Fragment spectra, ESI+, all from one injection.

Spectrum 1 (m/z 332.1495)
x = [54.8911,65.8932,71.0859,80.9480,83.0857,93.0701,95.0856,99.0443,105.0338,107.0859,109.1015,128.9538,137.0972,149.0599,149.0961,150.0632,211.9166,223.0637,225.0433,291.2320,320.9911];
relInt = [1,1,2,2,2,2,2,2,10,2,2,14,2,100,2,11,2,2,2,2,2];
label = ["","","","","","","","","C7H5O+ benzoyl","","","","","C9H9O2+ (piece *CCOC(=O)c1ccccc1)","","","","","","",""]
ID: [M+NH4]+ of C18H18O5: Diethylene glycol dibenzoate, O=C(OCCOCCOC(=O)c1ccccc1)c1ccccc1. Class: Benzene and substituted derivatives. (p = 0.95). Elutes at 5.1 min.
Candidates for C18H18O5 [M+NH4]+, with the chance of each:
  Diethylene glycol dibenzoate, O=C(OCCOCCOC(=O)c1ccccc1)c1ccccc1, p=95%
  none of these, p=5%

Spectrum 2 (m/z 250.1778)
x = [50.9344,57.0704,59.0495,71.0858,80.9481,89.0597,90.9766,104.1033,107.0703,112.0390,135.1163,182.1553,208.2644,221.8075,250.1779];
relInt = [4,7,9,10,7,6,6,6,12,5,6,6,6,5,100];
label = ["","C4H9+","C3H7O+","C5H11+","","","","","","","C10H15+","","","","C13H25NNaO2+ (precursor)"]
ID: Ion formula C13H25NNaO2+; adduct and structure open. Another ion of the same compound would help confirm this. (p = 0.96). Elutes at 5.1 min.

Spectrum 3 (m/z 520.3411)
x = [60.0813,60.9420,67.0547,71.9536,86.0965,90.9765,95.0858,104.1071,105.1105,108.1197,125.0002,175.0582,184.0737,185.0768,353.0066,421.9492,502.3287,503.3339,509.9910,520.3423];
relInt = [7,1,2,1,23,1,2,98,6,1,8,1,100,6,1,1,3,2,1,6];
label = ["C3H10N+","","","","C5H12N+","","","C5H14NO+","","","C2H6O4P+","","C5H15NO4P+","","","","","","","C26H51NO7P+ (precursor)"]
ID: Fragments are those of a lysophosphatidylcholine. Mass fits LPC 18:2, C26H50NO7P, as [M+H]+. Elutes at 5.1 min.

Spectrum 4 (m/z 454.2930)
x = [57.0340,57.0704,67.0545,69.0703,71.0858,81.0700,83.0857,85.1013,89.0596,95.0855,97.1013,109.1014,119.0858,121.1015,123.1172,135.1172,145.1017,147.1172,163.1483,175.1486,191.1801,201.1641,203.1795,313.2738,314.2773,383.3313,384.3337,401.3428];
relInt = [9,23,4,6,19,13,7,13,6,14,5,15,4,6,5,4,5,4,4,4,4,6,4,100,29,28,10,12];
label = ["C3H5O+","C4H9+","C5H7+","C5H9+","C5H11+","C6H9+","C6H11+","C6H13+","C4H9O2+","C7H11+","C7H13+","C8H13+","C9H11+","C9H13+","C9H15+","","C11H13+","C11H15+","C12H19+","C13H19+","C14H23+","C15H21+","","C19H37O3+","","","",""]
ID: [M+H]+ of LPE 16:0, C21H44NO7P (rule-based lipid annotation). Branching and the place of the chain on the backbone are not determined. Elutes at 5.1 min.

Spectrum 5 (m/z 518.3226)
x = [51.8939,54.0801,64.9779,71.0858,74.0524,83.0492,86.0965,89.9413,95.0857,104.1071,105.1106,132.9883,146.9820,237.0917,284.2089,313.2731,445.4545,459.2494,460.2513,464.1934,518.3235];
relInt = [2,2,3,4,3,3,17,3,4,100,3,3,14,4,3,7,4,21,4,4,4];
label = ["","","","C5H11+","","","C5H12N+","","C7H11+","C5H14NO+","","","C2H5NaO4P+","","","C19H37O3+","","C21H41NaO7P+ loss of C3H9N","","","C24H50NNaO7P+ (precursor)"]
ID: LPC 16:0, C24H50NO7P, [M+Na]+ (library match). The spectrum gives chain length, not branching or attachment site. (lysophosphatidylcholine). Elutes at 5.3 min.

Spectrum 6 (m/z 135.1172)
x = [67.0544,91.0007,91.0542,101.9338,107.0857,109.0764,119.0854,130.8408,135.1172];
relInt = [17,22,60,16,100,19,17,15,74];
label = ["C5H7+ loss of C5H8","","C7H7+ loss of C3H8","","C8H11+ loss of C2H4","","C9H11+ loss of CH4","","C10H15+ (precursor)"]
ID: Ion formula C10H15+; adduct and structure open. (p = 0.93). Elutes at 5.3 min.

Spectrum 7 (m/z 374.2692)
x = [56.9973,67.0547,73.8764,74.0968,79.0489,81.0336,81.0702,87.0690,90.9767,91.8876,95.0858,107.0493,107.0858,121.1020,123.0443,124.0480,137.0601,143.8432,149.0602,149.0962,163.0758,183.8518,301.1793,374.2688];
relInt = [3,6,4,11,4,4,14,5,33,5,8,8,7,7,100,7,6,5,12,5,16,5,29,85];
label = ["","C5H7+","","C4H12N+","","C5H5O+","C6H9+","","","","C7H11+","C7H7O+","C8H11+","C9H13+","C7H7O2+","","C8H9O2+","","C9H9O2+","C10H13O+","C10H11O2+","","C19H25O3+ loss of C4H11N","C23H36NO3+ (precursor)"]
ID: Ion C23H36NO3+, likely [M+H]+ of C23H35NO3; structure open. Class: Phenols. (p = 0.95). Elutes at 5.3 min.
Candidates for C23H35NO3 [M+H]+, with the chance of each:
  CC(C)CNC(=O)C=CC=CCCCCCCCCc1ccc(O)c(O)c1 (in silico), p=20%
  none of these, p=80%

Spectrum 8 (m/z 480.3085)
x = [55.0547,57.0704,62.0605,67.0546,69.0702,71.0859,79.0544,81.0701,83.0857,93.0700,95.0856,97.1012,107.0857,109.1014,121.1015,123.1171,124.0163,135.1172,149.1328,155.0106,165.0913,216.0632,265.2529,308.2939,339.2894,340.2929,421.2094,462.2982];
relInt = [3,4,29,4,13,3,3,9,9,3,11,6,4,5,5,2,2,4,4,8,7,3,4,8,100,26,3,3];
label = ["","C4H9+","C2H8NO+","C5H7+","C5H9+","","","C6H9+","C6H11+","","C7H11+","C7H13+","","C8H13+","C9H13+","","","","","C3H8O5P+","C10H13O2+","","C18H33O+","","C21H39O3+","","",""]
ID: Level 3: LPE 18:1 | C23H46NO7P | [M+H]+. The chain is known only by its carbons and double bonds. Elutes at 5.4 min.
